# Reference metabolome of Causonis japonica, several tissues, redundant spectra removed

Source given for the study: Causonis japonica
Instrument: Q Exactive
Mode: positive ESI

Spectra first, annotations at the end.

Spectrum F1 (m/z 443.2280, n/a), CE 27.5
55.0551 <33> "C4H7+"; 69.0343 <27> "C4H5O+"; 81.0705 <15> "C6H9+"; 83.0499 <48> "C5H7O+"; 85.0291 <73> "C4H5O2+"; 91.0548 <14> "C7H7+";
93.0705 <12> "C7H9+"; 95.0497 <19> "C6H7O+"; 97.0290 <21> "C5H5O2+"; 101.0602 <26> "C5H9O2+"; 105.0704 <16> "C8H9+"; 107.0860 <16> "C8H11+";
119.0858 <24> "C9H11+"; 121.1015 <18> "C9H13+"; 127.0392 <11> "C6H7O3+"; 133.1013 <15> "C10H13+"; 135.0808 <12> "C9H11O+"; 145.1013 <17> "C11H13+";
147.0806 <23> "C10H11O+"; 161.0964 <15> "C11H13O+"; 163.1119 <100> "C11H15O+"; 177.0913 <12> "C11H13O2+"; 181.1223 <44> "C11H17O2+"; 207.1018 <21> "C12H15O3+";
245.1538 <20> "C16H21O2+"; 263.1645 <60> "C16H23O3+"; 281.1749 <36> "C16H25O4+"; 443.2275 <42> "C22H35O9+ precursor"
Spectrum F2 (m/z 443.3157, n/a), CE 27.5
55.0551 <3>; 67.0550 <11> "C5H7+"; 69.0707 <4>; 79.0548 <3>; 81.0706 <14> "C6H9+"; 83.0862 <2>;
93.0704 <5> "C7H9+"; 95.0860 <12> "C7H11+"; 105.0703 <4> "C8H9+"; 107.0857 <4>; 109.1015 <20> "C8H13+"; 119.0857 <3>;
121.1015 <3>; 123.0807 <10> "C8H11O+"; 123.1171 <8> "C9H15+"; 135.0805 <5> "C9H11O+"; 145.1013 <2>; 147.1171 <2>;
151.0754 <100> "C9H11O2+"; 165.0912 <4> "C10H13O2+"; 177.0910 <7> "C11H13O2+"; 189.0909 <4>; 191.1066 <37> "C12H15O2+"; 203.1068 <3>;
205.1223 <6> "C13H17O2+"; 303.1954 <4>; 425.3066 <5> "C28H41O3+ (loss of H2O)"; 443.3180 <8> "C28H43O4+ precursor"
Spectrum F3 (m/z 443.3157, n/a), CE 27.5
55.0551 <3>; 67.0551 <11> "C5H7+"; 69.0707 <6> "C5H9+"; 79.0549 <4> "C6H7+"; 81.0706 <21> "C6H9+"; 93.0705 <6> "C7H9+";
95.0861 <14> "C7H11+"; 105.0703 <5> "C8H9+"; 107.0859 <6> "C8H11+"; 109.1016 <17> "C8H13+"; 119.0860 <3>; 121.1016 <5> "C9H13+";
123.0807 <10> "C8H11O+"; 123.1171 <14> "C9H15+"; 135.0806 <6> "C9H11O+"; 135.1172 <3>; 145.1010 <3>; 151.0755 <100> "C9H11O2+";
165.0910 <4> "C10H13O2+"; 177.0912 <10> "C11H13O2+"; 189.0913 <4> "C12H13O2+"; 191.1067 <44> "C12H15O2+"; 203.1063 <3>; 205.1224 <10> "C13H17O2+";
231.1376 <3>; 303.1963 <3>; 425.3054 <8> "C28H41O3+ (loss of H2O)"; 443.3179 <10> "C28H43O4+ precursor"
Spectrum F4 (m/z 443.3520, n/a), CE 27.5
67.0550 <4> "C5H7+"; 81.0705 <5> "C6H9+"; 95.0860 <5> "C7H11+"; 109.1015 <6> "C8H13+"; 119.0858 <3>; 137.0961 <10> "C9H13O+";
149.0961 <2>; 165.0910 <100> "C10H13O2+"; 166.0944 <2>; 205.1224 <4> "C13H17O2+"
Spectrum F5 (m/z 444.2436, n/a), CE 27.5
55.0187 <10> "C3H3O+"; 57.0343 <20> "C3H5O+"; 57.0707 <13> "C4H9+"; 59.0500 <97> "C3H7O+"; 61.0293 <14> "C2H5O2+"; 69.0343 <40> "C4H5O+";
70.0659 <10>; 71.0498 <9> "C4H7O+"; 72.0815 <9>; 73.0292 <73> "C3H5O2+"; 85.0291 <100> "C4H5O2+"; 86.0608 <9>;
86.0970 <32>; 97.0289 <69> "C5H5O2+"; 107.0859 <11> "C8H11+"; 115.0394 <28> "C5H7O3+"; 115.1120 <37> "C7H15O+"; 127.0392 <30> "C6H7O3+";
133.0497 <33> "C5H9O4+"; 133.1017 <12> "C10H13+"; 133.1224 <65> "C7H17O2+"; 145.0495 <40> "C6H9O4+"; 163.0604 <13> "C6H11O5+"; 179.1064 <15> "C11H15O2+";
197.1171 <42> "C11H17O3+"; 259.0807 <16>; 260.1486 <17>; 287.0553 <20>
Spectrum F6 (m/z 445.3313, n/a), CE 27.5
67.0551 <5> "C5H7+"; 69.0707 <2>; 81.0705 <7> "C6H9+"; 93.0705 <3>; 95.0861 <9> "C7H11+"; 105.0703 <2>;
107.0859 <2>; 109.1015 <4>; 123.0807 <9> "C8H11O+"; 123.1170 <4> "C9H15+"; 151.0754 <100> "C9H11O2+"; 177.0912 <3>;
191.1066 <12> "C12H15O2+"; 205.1223 <4> "C13H17O2+"; 427.3214 <4>
Spectrum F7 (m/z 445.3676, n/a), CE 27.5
55.0551 <28> "C4H7+"; 57.0707 <52> "C4H9+"; 67.0551 <33> "C5H7+"; 69.0708 <100> "C5H9+"; 71.0254 <21>; 71.0288 <49>;
78.0459 <21> "C6H6+•"; 81.0706 <41> "C6H9+"; 83.0862 <53> "C6H11+"; 93.0702 <38> "C7H9+"; 95.0857 <42> "C7H11+"; 107.0859 <44> "C8H11+";
109.1014 <26> "C8H13+"; 111.1172 <25> "C8H15+"; 123.1167 <24> "C9H15+"; 139.0755 <62> "C8H11O2+"; 165.0915 <81> "C10H13O2+"; 171.1178 <24> "C13H15+";
177.0905 <26> "C11H13O2+"; 427.3555 <31>; 445.3698 <69> "C29H49O3+ precursor"
Spectrum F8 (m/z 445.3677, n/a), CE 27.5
55.0551 <42> "C4H7+"; 57.0707 <59> "C4H9+"; 67.0550 <21> "C5H7+"; 69.0707 <50> "C5H9+"; 71.0863 <56> "C5H11+"; 81.0707 <31> "C6H9+";
83.0861 <51> "C6H11+"; 85.1018 <23> "C6H13+"; 97.1019 <25> "C7H13+"; 109.0651 <56> "C7H9O+"; 109.1015 <19> "C8H13+"; 135.0809 <24> "C9H11O+";
137.0600 <100> "C8H9O2+"; 139.0754 <27> "C8H11O2+"; 149.0962 <26> "C10H13O+"; 151.0754 <40> "C9H11O2+"; 157.1028 <20>; 165.0913 <46> "C10H13O2+";
177.0905 <22> "C11H13O2+"; 191.1068 <19> "C12H15O2+"; 193.1232 <21> "C12H17O2+"; 207.1380 <25> "C13H19O2+"; 385.3467 <42> "C27H45O+ (loss of C2H4O2)"; 399.3626 <29> "C28H47O+ (loss of CH2O2)";
403.3567 <51> "C27H47O2+ (loss of C2H2O)"; 417.3718 <43>; 427.3566 <30> "C29H47O2+ (loss of H2O)"; 445.3685 <23> "C29H49O3+ precursor"
Spectrum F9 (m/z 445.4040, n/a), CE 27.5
55.0550 <35> "C4H7+"; 67.0550 <40> "C5H7+"; 69.0707 <55> "C5H9+"; 79.0551 <20> "C6H7+"; 81.0705 <88> "C6H9+"; 83.0862 <27> "C6H11+";
85.0655 <26> "C5H9O+"; 93.0705 <46> "C7H9+"; 95.0861 <97> "C7H11+"; 105.0703 <32> "C8H9+"; 107.0860 <65> "C8H11+"; 109.1015 <100> "C8H13+";
119.0859 <35> "C9H11+"; 121.1014 <75> "C9H13+"; 123.1171 <51> "C9H15+"; 127.1119 <20> "C8H15O+"; 133.1014 <31> "C10H13+"; 135.1170 <57> "C10H15+";
137.1327 <24> "C10H17+"; 145.1013 <17> "C11H13+"; 147.1169 <28> "C11H15+"; 149.1325 <41> "C11H17+"; 159.1167 <17> "C12H15+"; 161.1327 <22> "C12H17+";
163.1486 <20> "C12H19+"; 191.1790 <34> "C14H23+"; 203.1794 <24> "C15H23+"; 427.3932 <74> "C30H51O+ (loss of H2O)"
Spectrum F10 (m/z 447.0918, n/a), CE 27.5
153.0183 <5> "C7H5O4+"; 271.0600 <100> "C15H11O5+"; 447.0920 <3> "C21H19O11+ precursor"
Spectrum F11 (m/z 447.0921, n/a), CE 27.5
153.0182 <4> "C7H5O4+"; 257.0445 <10> "C14H9O5+"; 271.0600 <100> "C15H11O5+"; 285.0388 <3>; 287.0547 <2>; 447.0937 <4> "C21H19O11+ precursor"
Spectrum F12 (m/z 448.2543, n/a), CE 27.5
56.0504 <12> "C3H6N+"; 69.0343 <17> "C4H5O+"; 81.0706 <14> "C6H9+"; 85.0291 <35> "C4H5O2+"; 86.0971 <16> "C5H12N+"; 93.0707 <12> "C7H9+";
97.0289 <13> "C5H5O2+"; 105.0703 <14> "C8H9+"; 107.0861 <19> "C8H11+"; 109.1016 <13> "C8H13+"; 119.0859 <15> "C9H11+"; 121.1015 <17> "C9H13+";
122.0603 <25> "C7H8NO+"; 124.0760 <13> "C7H10NO+"; 133.1011 <19> "C10H13+"; 140.0706 <60> "C7H10NO2+"; 148.0757 <53> "C9H10NO+"; 164.0703 <12> "C9H10NO2+";
204.0867 <31> "C8H14NO5+"; 225.1484 <15> "C13H21O3+"; 250.1804 <28> "C15H24NO2+"; 268.1914 <34> "C15H26NO3+"; 272.0635 <15>; 286.2018 <21> "C15H28NO4+";
287.0551 <32>; 287.1389 <34>; 430.2444 <63> "C21H36NO8+ (loss of H2O)"; 448.2538 <100> "C21H38NO9+ precursor"
Spectrum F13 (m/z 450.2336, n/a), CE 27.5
69.0342 <25> "C4H5O+"; 69.0706 <13> "C5H9+"; 81.0342 <24> "C5H5O+"; 81.0705 <28> "C6H9+"; 85.0291 <66> "C4H5O2+"; 87.0084 <24> "C3H3O3+";
93.0704 <31> "C7H9+"; 95.0860 <19> "C7H11+"; 97.0289 <34> "C5H5O2+"; 99.0446 <16> "C5H7O2+"; 105.0186 <33> "C3H5O4+"; 107.0858 <29> "C8H11+";
109.0288 <24> "C6H5O2+"; 109.1015 <15> "C8H13+"; 121.1015 <32> "C9H13+"; 123.1171 <14> "C9H15+"; 127.0392 <48> "C6H7O3+"; 145.0496 <25> "C6H9O4+";
149.1326 <100> "C11H17+"; 150.0915 <86> "C9H12NO+"; 159.0290 <15> "C6H7O5+"; 165.1276 <15> "C11H17O+"; 167.1431 <21> "C11H19O+"; 231.0491 <13>;
287.0549 <36>; 288.0583 <87>; 301.1177 <14>; 313.1190 <21>
Spectrum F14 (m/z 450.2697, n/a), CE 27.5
55.0551 <10> "C4H7+"; 69.0343 <10> "C4H5O+"; 69.0707 <18> "C5H9+"; 81.0706 <13> "C6H9+"; 85.0291 <24> "C4H5O2+"; 91.0549 <17> "C7H7+";
93.0706 <13> "C7H9+"; 95.0860 <17> "C7H11+"; 97.0289 <13> "C5H5O2+"; 97.0655 <12> "C6H9O+"; 107.0860 <34> "C8H11+"; 109.1016 <12> "C8H13+";
119.0857 <15> "C9H11+"; 121.1014 <26> "C9H13+"; 124.0757 <11>; 133.1015 <22> "C10H13+"; 135.0806 <10> "C9H11O+"; 135.1169 <25> "C10H15+";
145.0498 <13> "C6H9O4+"; 147.1170 <16> "C11H15+"; 149.1326 <15> "C11H17+"; 163.1485 <18> "C12H19+"; 173.1328 <32> "C13H17+"; 191.1431 <66> "C13H19O+";
209.1537 <100> "C13H21O2+"; 227.1642 <15> "C13H23O3+"; 288.1436 <12>; 450.2679 <16> "C21H40NO9+ precursor"
Spectrum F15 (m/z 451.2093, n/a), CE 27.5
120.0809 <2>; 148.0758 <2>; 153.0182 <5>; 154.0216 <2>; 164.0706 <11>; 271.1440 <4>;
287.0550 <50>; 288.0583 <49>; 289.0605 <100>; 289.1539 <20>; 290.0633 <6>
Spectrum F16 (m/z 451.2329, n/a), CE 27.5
67.0550 <24> "C5H7+"; 69.0343 <55> "C4H5O+"; 81.0342 <35> "C5H5O+"; 81.0706 <45> "C6H9+"; 85.0291 <47> "C4H5O2+"; 87.0083 <25> "C3H3O3+";
91.0547 <24> "C7H7+"; 93.0705 <35> "C7H9+"; 95.0861 <56> "C7H11+"; 97.0289 <27> "C5H5O2+"; 105.0703 <56> "C8H9+"; 107.0859 <37> "C8H11+";
109.1016 <39> "C8H13+"; 119.0857 <59> "C9H11+"; 121.1014 <28> "C9H13+"; 131.0857 <30> "C10H11+"; 133.1012 <41> "C10H13+"; 145.1012 <48> "C11H13+";
147.1169 <31> "C11H15+"; 157.1012 <35> "C12H13+"; 159.1168 <45> "C12H15+"; 171.1166 <24> "C13H15+"; 189.1639 <32> "C14H21+"; 201.1638 <29> "C15H21+";
311.2000 <26>; 329.2109 <25> "C21H29O3+"; 433.2206 <27>; 451.2320 <100> "C24H35O8+ precursor"
Spectrum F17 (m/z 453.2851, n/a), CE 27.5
55.0551 <55> "C4H7+"; 67.0551 <38> "C5H7+"; 69.0343 <25> "C4H5O+"; 69.0707 <53> "C5H9+"; 79.0550 <24> "C6H7+"; 81.0706 <92> "C6H9+";
91.0548 <23> "C7H7+"; 93.0704 <51> "C7H9+"; 95.0497 <23> "C6H7O+"; 95.0861 <72> "C7H11+"; 97.0290 <100> "C5H5O2+"; 97.1017 <82> "C7H13+";
105.0704 <44> "C8H9+"; 107.0860 <45> "C8H11+"; 109.1016 <37> "C8H13+"; 119.0858 <27> "C9H11+"; 121.1015 <35> "C9H13+"; 123.1171 <32> "C9H15+";
125.0962 <21> "C8H13O+"; 133.1011 <20> "C10H13+"; 135.1168 <23> "C10H15+"; 139.1120 <25> "C9H15O+"; 143.1067 <21> "C8H15O2+"; 145.1012 <24> "C11H13+";
159.1171 <19> "C12H15+"; 417.2639 <31> "C25H37O5+ (loss of 2 H2O)"; 435.2751 <40> "C25H39O6+ (loss of H2O)"; 453.2880 <52> "C25H41O7+ precursor"
Spectrum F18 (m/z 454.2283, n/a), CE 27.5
53.0394 <7> "C4H5+"; 55.0550 <8> "C4H7+"; 57.0343 <11> "C3H5O+"; 67.0549 <7> "C5H7+"; 69.0342 <25> "C4H5O+"; 71.0499 <18> "C4H7O+";
71.0862 <13> "C5H11+"; 81.0342 <21> "C5H5O+"; 83.0861 <9> "C6H11+"; 85.0290 <72> "C4H5O2+"; 87.0083 <27> "C3H3O3+"; 97.0289 <28> "C5H5O2+";
99.0444 <11> "C5H7O2+"; 99.0809 <27> "C6H11O+"; 100.1127 <20>; 105.0186 <36> "C3H5O4+"; 109.0288 <21> "C6H5O2+"; 109.1015 <40> "C8H13+";
127.0392 <55> "C6H7O3+"; 127.1120 <10> "C8H15O+"; 145.0496 <23> "C6H9O4+"; 145.1223 <100> "C8H17O2+"; 159.0287 <12> "C6H7O5+"; 171.1384 <17> "C10H19O2+";
182.1540 <8> "C11H20NO+"; 189.1485 <41> "C10H21O3+"; 210.1485 <9> "C12H20NO2+"; 231.0489 <13>
Spectrum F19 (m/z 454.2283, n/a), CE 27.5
55.0187 <12> "C3H3O+"; 55.0551 <12> "C4H7+"; 57.0344 <27> "C3H5O+"; 57.0707 <21> "C4H9+"; 67.0549 <20> "C5H7+"; 69.0342 <18> "C4H5O+";
69.0707 <32> "C5H9+"; 71.0497 <14> "C4H7O+"; 81.0342 <16> "C5H5O+"; 81.0705 <30> "C6H9+"; 83.0862 <17> "C6H11+"; 84.0813 <14>;
85.0291 <52> "C4H5O2+"; 85.0654 <17> "C5H9O+"; 86.0970 <14>; 93.0704 <13> "C7H9+"; 95.0862 <18> "C7H11+"; 97.0290 <18> "C5H5O2+";
99.0809 <42> "C6H11O+"; 109.0288 <17> "C6H5O2+"; 109.1015 <58> "C8H13+"; 127.0393 <23> "C6H7O3+"; 127.1120 <56> "C8H15O+"; 145.0494 <14> "C6H9O4+";
153.1280 <31> "C10H17O+"; 155.1430 <100> "C10H19O+"; 171.1379 <56> "C10H19O2+"; 195.1378 <18> "C12H19O2+"
Spectrum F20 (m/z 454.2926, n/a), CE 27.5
55.0550 <3>; 57.0345 <5> "C3H5O+"; 57.0708 <22> "C4H9+"; 62.0609 <25> "C2H8NO+"; 67.0551 <9> "C5H7+"; 69.0708 <5> "C5H9+";
71.0864 <17> "C5H11+"; 79.0547 <4>; 81.0706 <9> "C6H9+"; 82.9828 <2>; 83.0864 <7> "C6H11+"; 85.1020 <10> "C6H13+";
93.0707 <3>; 95.0861 <11> "C7H11+"; 97.0286 <3>; 98.9849 <4> "H4O4P+"; 109.1018 <8> "C8H13+"; 155.0109 <4> "C3H8O5P+";
216.0654 <3>; 241.9521 <3>; 258.8109 <3>; 282.2800 <12> "C18H36NO+"; 301.1504 <3>; 313.2737 <100> "C19H37O3+";
339.8949 <3>; 393.2407 <7> "C19H38O6P+ (loss of C2H7NO)"; 436.2827 <8> "C21H43NO6P+ (loss of H2O)"; 454.2895 <3> "C21H45NO7P+ precursor"
Spectrum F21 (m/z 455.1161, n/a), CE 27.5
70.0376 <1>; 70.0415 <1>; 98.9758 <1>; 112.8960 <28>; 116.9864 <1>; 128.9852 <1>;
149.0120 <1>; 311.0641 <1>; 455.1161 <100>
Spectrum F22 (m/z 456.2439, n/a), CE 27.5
55.0186 <3>; 55.0550 <3>; 57.0707 <16> "C4H9+"; 59.0500 <100> "C3H7O+"; 67.0551 <3>; 69.0343 <8> "C4H5O+";
71.0499 <3>; 81.0341 <7> "C5H5O+"; 81.0706 <5> "C6H9+"; 85.0290 <20> "C4H5O2+"; 87.0084 <7> "C3H3O3+"; 95.0860 <3>;
97.0288 <9> "C5H5O2+"; 105.0186 <7> "C3H5O4+"; 105.0704 <3>; 109.0287 <5> "C6H5O2+"; 109.1016 <4>; 115.1121 <33> "C7H15O+";
122.0964 <3>; 124.1123 <3>; 127.0391 <9> "C6H7O3+"; 145.0495 <3>; 159.0294 <3>; 165.0913 <4>;
173.1538 <9> "C10H21O2+"; 191.1642 <81> "C10H23O3+"; 276.2326 <7> "C18H30NO+"; 294.2428 <10>

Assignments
F1 (443.2280): The ion is C22H35O9+. Estimated probability 0.98.
F2 (443.3157): The ion is C28H43O4+. Class: Prenol lipids. Estimated probability 0.99.
F3 (443.3157): The ion is C28H43O4+. Class: Prenol lipids. Estimated probability 1.00.
F4 (443.3520): The ion is C29H47O3+. Class: Prenol lipids. Estimated probability 1.00.
F5 (444.2436): The ion is C18H38NO11+.
F6 (445.3313): The ion is C28H45O4+. Class: Prenol lipids.
F7 (445.3676): The ion is C29H49O3+. Estimated probability 0.98.
Ranked candidates for C29H48O3 [M+H]+: 0.19 CC(C)=CCCC(C)CCCC(C)CCCC(C)(O)CCC1=C(C)C(=O)C(C)=C(C)C1=O; 0.16 CC(=CCC1=C(C)C(=O)C2(C)OC2(C)C1=O)CCCC(C)CCCC(C)CCCC(C)C; 0.12 Cc1c(C)c2c(c(C)c1O)C(=O)CC(C)(CCCC(C)CCCC(C)CCCC(C)C)O2; 0.08 Cc1c(C)c2c(c(C=O)c1O)CCC(C)(CCCC(C)CCCC(C)CCCC(C)C)O2; 0.06 Cc1c(O)c(C=O)c(C)c2c1CCC(C)(CCCC(C)CCCC(C)CCCC(C)C)O2; 0.39 none of these
F8 (445.3677): The ion is C29H49O3+. Class: Prenol lipids. Estimated probability 0.96.
Ranked candidates for C29H48O3 [M+H]+: 0.08 Cc1c(OC=O)cc2c(c1C)OC(C)(CCCC(C)CCCC(C)CCCC(C)C)CC2; 0.05 Cc1cc2c(c(C)c1OC=O)CCC(C)(CCCC(C)CCCC(C)CCCC(C)C)O2; 0.04 CC(=O)Oc1cc(C)c2c(c1)CCC(C)(CCCC(C)CCCC(C)CCCC(C)C)O2; 0.04 Cc1c(C)c2c(c(C=O)c1O)CCC(C)(CCCC(C)CCCC(C)CCCC(C)C)O2; 0.79 none of these
F9 (445.4040): Likely formula C30H52O2 ([M+H]+, ion C30H53O2+).
F10 (447.0918): Likely formula C21H18O11 ([M+H]+, ion C21H19O11+). Class: Isoflavonoids.
Ranked candidates for C21H18O11 [M+H]+: 0.16 O=C(O)C1OC(Oc2cc(O)c3c(=O)c(-c4ccc(O)cc4)coc3c2)C(O)C(O)C1O; 0.84 none of these
F11 (447.0921): Level 3: related to the [M+H]+ ion of 6-[5,7-dihydroxy-2-(4-hydroxy-3-methoxyphenyl)-4-oxochromen-3-yl]oxy-3,4,5-trihydroxyoxane-2-carboxylic acid, COc1cc(-c2oc3cc(O)cc(O)c3c(=O)c2OC2OC(C(=O)O)C(O)C(O)C2O)ccc1O, with -CH2O2 (-46.0055 Da). Formula C21H18O11, [M+H]+. The link is tentative.
F12 (448.2543): Tentative composition C21H38NO9+.
F13 (450.2336): The ion is C20H36NO10+.
F14 (450.2697): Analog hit: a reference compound | CC(=O)CCC1=C(C)C(OC2OC(CO)C(O)C(O)C2O)C(O)CC1(C)C | [M+NH4]+ | delta +44.0262 | +C2H4O. Likely C21H36O9, observed as [M+NH4]+. The scaffold is a hypothesis.
F15 (451.2093): No annotation.
F16 (451.2329): The ion is C24H35O8+. Estimated probability 0.95.
F17 (453.2851): C25H41O7+ fits the precursor and fragments; [M+H]+ of C25H40O7. Structure not assigned.
F18 (454.2283): Likely formula C19H32O11 ([M+NH4]+, ion C19H36NO11+).
F19 (454.2283): Likely formula C19H32O11 ([M+NH4]+, ion C19H36NO11+). Estimated probability 0.96.
F20 (454.2926): LPE 16:0, C21H44NO7P, [M+H]+; lysophosphatidylethanolamine by its class-specific fragments.
F21 (455.1161): Unassigned.
F22 (456.2439): Likely formula C19H34O11 ([M+NH4]+, ion C19H38NO11+). Class: Fatty Acyls.
